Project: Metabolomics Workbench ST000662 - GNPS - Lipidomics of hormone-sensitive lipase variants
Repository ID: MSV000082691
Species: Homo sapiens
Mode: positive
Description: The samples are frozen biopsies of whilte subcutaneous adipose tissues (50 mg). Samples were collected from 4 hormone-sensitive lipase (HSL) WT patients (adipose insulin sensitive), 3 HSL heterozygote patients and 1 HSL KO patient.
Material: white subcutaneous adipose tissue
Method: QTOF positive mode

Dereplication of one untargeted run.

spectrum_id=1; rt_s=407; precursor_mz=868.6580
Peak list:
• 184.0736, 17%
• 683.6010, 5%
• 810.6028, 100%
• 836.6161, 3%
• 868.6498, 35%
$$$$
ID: Not annotated.

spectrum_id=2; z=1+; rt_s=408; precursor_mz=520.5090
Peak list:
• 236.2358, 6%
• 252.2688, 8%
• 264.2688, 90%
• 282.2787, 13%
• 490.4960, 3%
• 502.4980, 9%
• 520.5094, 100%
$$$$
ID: Ion formula C34H66NO2+; adduct and structure open. Class: Sphingolipids. Confidence 1.00.
Peaks:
  520.5094 precursor
  502.4980 C34H64NO+ (loss of H2O)
  282.2787 C18H36NO+
  264.2688 C18H34N+
  252.2688 C17H34N+

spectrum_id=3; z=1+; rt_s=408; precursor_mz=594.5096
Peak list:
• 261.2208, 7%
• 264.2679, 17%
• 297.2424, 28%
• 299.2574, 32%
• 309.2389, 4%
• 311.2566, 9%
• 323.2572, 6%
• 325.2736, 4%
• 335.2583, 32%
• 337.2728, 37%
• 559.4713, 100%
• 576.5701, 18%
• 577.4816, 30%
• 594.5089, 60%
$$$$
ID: DG 33:3, C36H64O5, [M+NH4]+; diacylglycerol by its class-specific fragments.
Peaks:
  594.5089 precursor
  577.4816 C36H65O5+ (loss of NH3)
  559.4713 C36H63O4+ (loss of H2O + NH3)
  337.2728 C21H37O3+
  335.2583 C21H35O3+
  323.2572 C20H35O3+
  299.2574 C18H35O3+
  297.2424 C18H33O3+
  264.2679 C18H34N+
  261.2208 C18H29O+

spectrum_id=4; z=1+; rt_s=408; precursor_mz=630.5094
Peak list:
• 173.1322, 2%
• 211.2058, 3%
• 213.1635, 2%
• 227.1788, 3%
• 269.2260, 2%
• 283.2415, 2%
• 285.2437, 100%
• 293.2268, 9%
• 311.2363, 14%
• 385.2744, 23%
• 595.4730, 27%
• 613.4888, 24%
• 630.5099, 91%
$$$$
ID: Level 3: DG 14:0_22:6 | C39H64O5 | [M+NH4]+.
Peaks:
  630.5099 precursor
  595.4730 C39H63O4+ (loss of H2O + NH3)
  385.2744 C25H37O3+
  311.2363 C22H31O+
  293.2268 C22H29+
  285.2437 C17H33O3+

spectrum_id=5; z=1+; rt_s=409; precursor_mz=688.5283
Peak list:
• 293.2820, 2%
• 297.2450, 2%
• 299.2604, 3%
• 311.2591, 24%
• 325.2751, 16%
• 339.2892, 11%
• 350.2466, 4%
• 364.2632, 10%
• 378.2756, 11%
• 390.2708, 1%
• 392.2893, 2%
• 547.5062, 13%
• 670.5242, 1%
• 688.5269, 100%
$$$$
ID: C38H75NO7P+; most likely C38H74NO7P as [M+H]+. No structure assigned. Class: Glycerophospholipids. Confidence 0.95.
Peaks:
  688.5269 precursor
  378.2756 C19H41NO4P+
  350.2466 C17H37NO4P+
  339.2892 C21H39O3+
  325.2751 C20H37O3+
  311.2591 C19H35O3+
  299.2604 C18H35O3+
  297.2450 C18H33O3+

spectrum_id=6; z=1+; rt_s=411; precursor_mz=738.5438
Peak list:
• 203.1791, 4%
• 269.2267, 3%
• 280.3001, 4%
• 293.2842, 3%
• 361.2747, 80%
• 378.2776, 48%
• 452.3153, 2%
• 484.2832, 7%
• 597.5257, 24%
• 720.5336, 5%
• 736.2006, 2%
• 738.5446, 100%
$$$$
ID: C42H77NO7P+; most likely C42H76NO7P as [M+H]+. No structure assigned. Class: Glycerophospholipids. Confidence 0.99.
Peaks:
  738.5446 precursor
  720.5336 C42H75NO6P+ (loss of H2O)
  597.5257 C40H69O3+
  484.2832 C25H43NO6P+
  378.2776 C19H41NO4P+
  361.2747 C23H37O3+
  280.3001 C19H38N+
  269.2267 C20H29+
  203.1791 C15H23+

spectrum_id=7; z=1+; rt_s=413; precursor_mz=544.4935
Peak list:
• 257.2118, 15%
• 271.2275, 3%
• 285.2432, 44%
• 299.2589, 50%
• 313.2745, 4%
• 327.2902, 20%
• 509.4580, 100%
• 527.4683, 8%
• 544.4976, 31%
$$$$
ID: Level 3: DG 29:0 | C32H62O5 | [M+NH4]+.
Peaks:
  544.4976 precursor
  527.4683 C32H63O5+ (loss of NH3)
  509.4580 C32H61O4+ (loss of H2O + NH3)
  327.2902 C20H39O3+
  299.2589 C18H35O3+
  285.2432 C17H33O3+
  257.2118 C15H29O3+

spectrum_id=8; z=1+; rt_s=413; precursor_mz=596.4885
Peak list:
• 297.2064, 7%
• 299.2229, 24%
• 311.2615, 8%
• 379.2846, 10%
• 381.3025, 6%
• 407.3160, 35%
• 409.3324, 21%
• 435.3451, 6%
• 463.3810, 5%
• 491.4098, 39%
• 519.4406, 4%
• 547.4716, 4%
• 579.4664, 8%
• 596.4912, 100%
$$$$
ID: Ion formula C35H66NO6+; adduct and structure open. Class: Glycerolipids. Confidence 0.96.
Peaks:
  596.4912 precursor
  579.4664 C35H63O6+ (loss of NH3)
  519.4406 C33H59O4+ (loss of C2H7NO2)
  491.4098 C31H55O4+
  463.3810 C29H51O4+
  409.3324 C25H45O4+
  407.3160 C25H43O4+
  381.3025 C23H41O4+
  379.2846 C23H39O4+
  311.2615 C22H33N+•
  299.2229 C17H31O4+
  297.2064 C17H29O4+

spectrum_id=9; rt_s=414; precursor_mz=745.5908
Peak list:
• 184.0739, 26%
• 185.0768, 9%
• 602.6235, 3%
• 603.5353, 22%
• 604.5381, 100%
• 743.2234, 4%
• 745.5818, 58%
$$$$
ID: No confident match or formula.

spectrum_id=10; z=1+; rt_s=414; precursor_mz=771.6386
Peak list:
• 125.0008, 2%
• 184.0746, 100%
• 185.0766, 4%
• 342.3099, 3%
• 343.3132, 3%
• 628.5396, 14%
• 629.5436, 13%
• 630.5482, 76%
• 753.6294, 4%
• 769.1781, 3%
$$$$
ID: SM 39:2;O2, C44H87N2O6P, [M+H]+; sphingomyelin by its class-specific fragments.
Peaks:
  184.0746 C5H15NO4P+

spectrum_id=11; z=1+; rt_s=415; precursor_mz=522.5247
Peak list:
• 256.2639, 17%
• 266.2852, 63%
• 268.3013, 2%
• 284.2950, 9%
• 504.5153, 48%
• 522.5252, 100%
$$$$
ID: Ion formula C34H68NO2+; adduct and structure open. Confidence 1.00.
Peaks:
  522.5252 precursor
  504.5153 C34H66NO+ (loss of H2O)
  284.2950 C18H38NO+
  266.2852 C18H36N+
  256.2639 C16H34NO+

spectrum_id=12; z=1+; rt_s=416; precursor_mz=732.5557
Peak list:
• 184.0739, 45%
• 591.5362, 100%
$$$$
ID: Ion formula C40H79NO8P+; adduct and structure open. Class: Glycerophospholipids. Confidence 0.92.
Peaks:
  591.5362 C38H71O4+
  184.0739 C5H15NO4P+

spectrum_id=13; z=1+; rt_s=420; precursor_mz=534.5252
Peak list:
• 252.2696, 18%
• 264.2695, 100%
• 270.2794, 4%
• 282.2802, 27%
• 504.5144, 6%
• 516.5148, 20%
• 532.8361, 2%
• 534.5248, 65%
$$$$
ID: Ion formula C35H68NO2+; adduct and structure open. Class: Sphingolipids. Confidence 1.00.
Peaks:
  534.5248 precursor
  516.5148 C35H66NO+ (loss of H2O)
  504.5144 C34H66NO+ (loss of CH2O)
  282.2802 C18H36NO+
  270.2794 C17H36NO+
  264.2695 C18H34N+
  252.2696 C17H34N+

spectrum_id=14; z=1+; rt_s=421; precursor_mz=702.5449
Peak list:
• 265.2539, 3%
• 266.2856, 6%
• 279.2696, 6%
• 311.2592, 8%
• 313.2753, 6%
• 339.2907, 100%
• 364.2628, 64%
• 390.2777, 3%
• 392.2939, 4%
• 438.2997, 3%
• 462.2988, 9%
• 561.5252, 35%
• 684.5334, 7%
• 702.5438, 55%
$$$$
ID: C39H77NO7P+; most likely C39H76NO7P as [M+H]+. No structure assigned. Class: Glycerophospholipids. Confidence 0.99.
Peaks:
  702.5438 precursor
  684.5334 C39H75NO6P+ (loss of H2O)
  561.5252 C37H69O3+
  462.2988 C23H45NO6P+
  392.2939 C20H43NO4P+
  339.2907 C21H39O3+
  313.2753 C19H37O3+
  311.2592 C19H35O3+
  279.2696 C19H35O+
  266.2856 C18H36N+

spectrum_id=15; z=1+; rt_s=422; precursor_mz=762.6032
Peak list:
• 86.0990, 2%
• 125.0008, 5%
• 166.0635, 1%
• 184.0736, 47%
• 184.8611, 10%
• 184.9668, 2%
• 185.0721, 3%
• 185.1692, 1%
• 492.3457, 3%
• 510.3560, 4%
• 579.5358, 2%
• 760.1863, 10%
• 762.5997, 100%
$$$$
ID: Lipid: PC 34:0 (C42H84NO8P, [M+H]+).
Peaks:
  762.5997 precursor
  510.3560 C25H53NO7P+
  492.3457 C25H51NO6P+
  184.0736 C5H15NO4P+
  125.0008 C2H6O4P+

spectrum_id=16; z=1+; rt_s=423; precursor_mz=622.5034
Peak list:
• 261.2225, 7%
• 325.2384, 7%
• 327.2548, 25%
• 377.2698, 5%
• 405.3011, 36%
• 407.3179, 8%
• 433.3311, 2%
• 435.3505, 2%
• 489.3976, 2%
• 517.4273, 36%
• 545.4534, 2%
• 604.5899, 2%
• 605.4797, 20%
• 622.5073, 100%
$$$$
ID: [M+NH4]+ of TG 34:3, C37H64O6 (rule-based lipid annotation).
Peaks:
  622.5073 precursor
  605.4797 C37H65O6+ (loss of NH3)
  517.4273 C33H57O4+
  435.3505 C27H47O4+
  433.3311 C27H45O4+
  407.3179 C25H43O4+
  405.3011 C25H41O4+
  377.2698 C23H37O4+
  327.2548 C19H35O4+
  325.2384 C19H33O4+
  261.2225 C18H29O+

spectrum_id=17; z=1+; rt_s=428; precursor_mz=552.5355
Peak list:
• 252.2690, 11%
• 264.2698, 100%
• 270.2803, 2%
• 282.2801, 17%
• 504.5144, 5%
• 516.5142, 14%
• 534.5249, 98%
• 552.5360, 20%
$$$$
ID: [M+H]+ of Cer 18:1;O2/17:0, C35H69NO3 (rule-based lipid annotation). Double-bond positions are not determined.
Peaks:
  552.5360 precursor
  534.5249 C35H68NO2+ (loss of H2O)
  516.5142 C35H66NO+ (loss of 2 H2O)
  504.5144 C34H66NO+ (loss of CH4O2)
  282.2801 C18H36NO+
  264.2698 C18H34N+
  252.2690 C17H34N+

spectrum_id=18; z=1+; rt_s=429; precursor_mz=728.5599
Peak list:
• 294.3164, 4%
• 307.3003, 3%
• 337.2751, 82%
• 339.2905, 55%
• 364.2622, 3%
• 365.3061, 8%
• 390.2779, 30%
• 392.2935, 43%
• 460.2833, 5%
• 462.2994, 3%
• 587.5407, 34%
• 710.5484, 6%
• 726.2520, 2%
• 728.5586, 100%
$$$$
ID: C41H79NO7P+; most likely C41H78NO7P as [M+H]+. No structure assigned. Class: Glycerophospholipids. Confidence 0.99.
Peaks:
  728.5586 precursor
  710.5484 C41H77NO6P+ (loss of H2O)
  587.5407 C39H71O3+
  460.2833 C23H43NO6P+
  392.2935 C20H43NO4P+
  365.3061 C23H41O3+
  339.2905 C21H39O3+
  337.2751 C21H37O3+
  307.3003 C21H39O+
  294.3164 C20H40N+

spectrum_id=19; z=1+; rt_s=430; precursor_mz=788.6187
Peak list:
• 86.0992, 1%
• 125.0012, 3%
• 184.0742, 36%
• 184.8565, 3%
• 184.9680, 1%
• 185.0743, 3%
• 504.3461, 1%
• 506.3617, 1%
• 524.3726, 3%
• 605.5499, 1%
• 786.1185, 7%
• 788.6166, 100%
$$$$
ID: Level 3: PC 36:1 | C44H86NO8P | [M+H]+.
Peaks:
  788.6166 precursor
  524.3726 C26H55NO7P+
  184.0742 C5H15NO4P+

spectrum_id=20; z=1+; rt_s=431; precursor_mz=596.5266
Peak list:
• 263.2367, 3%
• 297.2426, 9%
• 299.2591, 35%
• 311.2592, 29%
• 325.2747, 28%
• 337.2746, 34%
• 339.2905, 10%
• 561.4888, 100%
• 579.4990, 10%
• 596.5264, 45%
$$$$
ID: Fragments are those of a diacylglycerol. Mass fits DG 33:2, C36H66O5, as [M+NH4]+.
Peaks:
  596.5264 precursor
  579.4990 C36H67O5+ (loss of NH3)
  561.4888 C36H65O4+ (loss of H2O + NH3)
  339.2905 C21H39O3+
  337.2746 C21H37O3+
  325.2747 C20H37O3+
  311.2592 C19H35O3+
  299.2591 C18H35O3+
  297.2426 C18H33O3+

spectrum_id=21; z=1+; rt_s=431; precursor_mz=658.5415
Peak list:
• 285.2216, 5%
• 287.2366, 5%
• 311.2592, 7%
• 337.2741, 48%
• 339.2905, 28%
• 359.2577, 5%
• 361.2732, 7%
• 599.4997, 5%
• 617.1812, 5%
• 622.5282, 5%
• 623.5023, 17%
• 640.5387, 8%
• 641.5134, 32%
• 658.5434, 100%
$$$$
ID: DG 38:6, C41H68O5, [M+NH4]+; diacylglycerol by its class-specific fragments.
Peaks:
  658.5434 precursor
  641.5134 C41H69O5+ (loss of NH3)
  623.5023 C41H67O4+ (loss of H2O + NH3)
  361.2732 C23H37O3+
  359.2577 C23H35O3+
  339.2905 C21H39O3+
  337.2741 C21H37O3+
  311.2592 C19H35O3+
  287.2366 C20H31O+
  285.2216 C20H29O+

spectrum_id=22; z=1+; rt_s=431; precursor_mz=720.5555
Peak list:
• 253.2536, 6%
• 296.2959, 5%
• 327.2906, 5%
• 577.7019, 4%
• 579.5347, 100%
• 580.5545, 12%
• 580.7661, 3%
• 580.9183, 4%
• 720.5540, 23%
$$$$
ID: Lipid: PE 34:0 (C39H78NO8P, [M+H]+).
Peaks:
  720.5540 precursor
  579.5347 C37H71O4+
  327.2906 C20H39O3+
  296.2959 C19H38NO+
  253.2536 C17H33O+

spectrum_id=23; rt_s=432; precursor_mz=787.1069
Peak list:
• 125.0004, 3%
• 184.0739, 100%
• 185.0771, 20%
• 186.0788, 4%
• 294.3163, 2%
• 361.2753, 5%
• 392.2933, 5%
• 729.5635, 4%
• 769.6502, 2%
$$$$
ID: No confident match or formula.

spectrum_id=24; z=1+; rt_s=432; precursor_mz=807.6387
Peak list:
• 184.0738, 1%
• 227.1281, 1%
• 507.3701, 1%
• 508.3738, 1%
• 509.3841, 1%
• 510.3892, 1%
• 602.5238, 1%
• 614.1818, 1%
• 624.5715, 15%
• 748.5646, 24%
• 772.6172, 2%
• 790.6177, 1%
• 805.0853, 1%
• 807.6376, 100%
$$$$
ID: Lipid SM 40:2;O2 (C45H89N2O6P, [M+Na]+); chains and positions are not fixed. Confidence 0.97.
Peaks:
  807.6376 precursor
  748.5646 C42H80NNaO6P+ (loss of C3H9N)

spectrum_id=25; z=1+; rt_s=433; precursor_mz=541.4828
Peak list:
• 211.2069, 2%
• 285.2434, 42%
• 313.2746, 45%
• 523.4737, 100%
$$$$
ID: C33H65O5+; most likely C33H64O5 as [M+H]+. No structure assigned. Class: Glycerolipids. Confidence 1.00.
Peaks:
  523.4737 C33H63O4+ (loss of H2O)
  313.2746 C19H37O3+
  285.2434 C17H33O3+

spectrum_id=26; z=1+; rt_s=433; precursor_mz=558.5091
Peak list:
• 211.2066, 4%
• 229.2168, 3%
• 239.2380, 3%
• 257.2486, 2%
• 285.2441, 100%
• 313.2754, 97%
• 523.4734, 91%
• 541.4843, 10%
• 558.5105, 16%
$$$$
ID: Fragments are those of a diacylglycerol. Mass fits DG 14:0_16:0, C33H64O5, as [M+NH4]+. The spectrum gives chain length, not branching or attachment site.
Peaks:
  558.5105 precursor
  541.4843 C33H65O5+ (loss of NH3)
  523.4734 C33H63O4+ (loss of H2O + NH3)
  313.2754 C19H37O3+
  285.2441 C17H33O3+
  211.2066 C14H27O+

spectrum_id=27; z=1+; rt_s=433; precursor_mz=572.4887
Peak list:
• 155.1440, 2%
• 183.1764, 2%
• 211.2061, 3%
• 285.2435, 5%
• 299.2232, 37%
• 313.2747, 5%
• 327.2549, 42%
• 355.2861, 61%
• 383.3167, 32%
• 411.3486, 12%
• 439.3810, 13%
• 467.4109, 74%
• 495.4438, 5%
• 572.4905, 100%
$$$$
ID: triacylglycerol; TG 30:0; C33H62O6; [M+NH4]+.
Peaks:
  572.4905 precursor
  495.4438 C31H59O4+ (loss of C2H7NO2)
  467.4109 C29H55O4+
  439.3810 C27H51O4+
  411.3486 C25H47O4+
  383.3167 C23H43O4+
  355.2861 C21H39O4+
  327.2549 C19H35O4+
  313.2747 C19H37O3+
  299.2232 C17H31O4+
  285.2435 C17H33O3+
  211.2061 C14H27O+

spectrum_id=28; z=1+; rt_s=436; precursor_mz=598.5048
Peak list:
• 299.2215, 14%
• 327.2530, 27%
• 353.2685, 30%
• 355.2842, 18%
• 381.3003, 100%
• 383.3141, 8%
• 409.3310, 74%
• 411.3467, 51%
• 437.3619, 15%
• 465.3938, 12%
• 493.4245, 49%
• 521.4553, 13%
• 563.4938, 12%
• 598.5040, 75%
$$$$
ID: triacylglycerol; TG 32:1; C35H64O6; [M+NH4]+.
Peaks:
  598.5040 precursor
  563.4938 C35H65NO4+•
  521.4553 C33H61O4+ (loss of C2H7NO2)
  493.4245 C31H57O4+
  465.3938 C29H53O4+
  437.3619 C27H49O4+
  411.3467 C25H47O4+
  409.3310 C25H45O4+
  381.3003 C23H41O4+
  355.2842 C21H39O4+
  353.2685 C21H37O4+
  327.2530 C19H35O4+
  299.2215 C17H31O4+

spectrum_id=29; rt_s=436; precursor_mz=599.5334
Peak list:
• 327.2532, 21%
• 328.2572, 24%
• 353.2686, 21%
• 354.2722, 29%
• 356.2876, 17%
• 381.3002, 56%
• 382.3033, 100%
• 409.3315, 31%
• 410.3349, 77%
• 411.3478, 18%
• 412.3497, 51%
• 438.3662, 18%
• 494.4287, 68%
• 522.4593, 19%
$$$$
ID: Not annotated.

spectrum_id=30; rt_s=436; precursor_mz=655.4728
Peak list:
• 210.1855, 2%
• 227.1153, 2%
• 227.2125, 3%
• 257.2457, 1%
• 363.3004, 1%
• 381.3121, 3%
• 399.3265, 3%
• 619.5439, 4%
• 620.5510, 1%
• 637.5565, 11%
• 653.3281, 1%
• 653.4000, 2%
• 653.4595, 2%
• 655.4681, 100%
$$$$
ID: Not annotated.

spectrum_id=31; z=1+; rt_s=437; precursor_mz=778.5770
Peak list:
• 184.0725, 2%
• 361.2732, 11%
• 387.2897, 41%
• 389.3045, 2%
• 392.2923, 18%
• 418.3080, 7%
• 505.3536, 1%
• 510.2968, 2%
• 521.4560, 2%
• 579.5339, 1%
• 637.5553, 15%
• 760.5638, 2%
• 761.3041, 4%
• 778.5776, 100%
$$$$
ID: Ion formula C45H81NO7P+; adduct and structure open. Class: Glycerophospholipids. Confidence 1.00.
Peaks:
  778.5776 precursor
  760.5638 C45H79NO6P+ (loss of H2O)
  521.4560 C33H61O4+
  510.2968 C27H45NO6P+
  418.3080 C22H45NO4P+
  392.2923 C20H43NO4P+
  389.3045 C25H41O3+
  387.2897 C25H39O3+
  361.2732 C23H37O3+

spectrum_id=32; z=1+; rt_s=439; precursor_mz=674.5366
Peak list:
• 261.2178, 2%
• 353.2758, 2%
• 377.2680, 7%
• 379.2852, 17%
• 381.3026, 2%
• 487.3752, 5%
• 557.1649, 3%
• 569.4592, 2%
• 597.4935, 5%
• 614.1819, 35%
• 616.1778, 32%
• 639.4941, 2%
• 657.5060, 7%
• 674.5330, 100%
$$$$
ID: Level 3: TG 38:5 | C41H68O6 | [M+NH4]+.
Peaks:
  674.5330 precursor
  569.4592 C37H61O4+
  381.3026 C23H41O4+
  379.2852 C23H39O4+
  377.2680 C23H37O4+

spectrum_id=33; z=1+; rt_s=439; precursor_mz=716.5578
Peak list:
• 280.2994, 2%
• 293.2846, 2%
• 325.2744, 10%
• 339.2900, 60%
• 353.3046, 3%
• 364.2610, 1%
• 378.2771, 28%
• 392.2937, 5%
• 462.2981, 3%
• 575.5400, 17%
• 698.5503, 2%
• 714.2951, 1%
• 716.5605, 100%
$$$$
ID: C40H79NO7P+; most likely C40H78NO7P as [M+H]+. No structure assigned. Class: Glycerophospholipids. Confidence 1.00.
Peaks:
  716.5605 precursor
  698.5503 C40H77NO6P+ (loss of H2O)
  575.5400 C38H71O3+
  462.2981 C23H45NO6P+
  378.2771 C19H41NO4P+
  353.3046 C22H41O3+
  339.2900 C21H39O3+
  325.2744 C20H37O3+
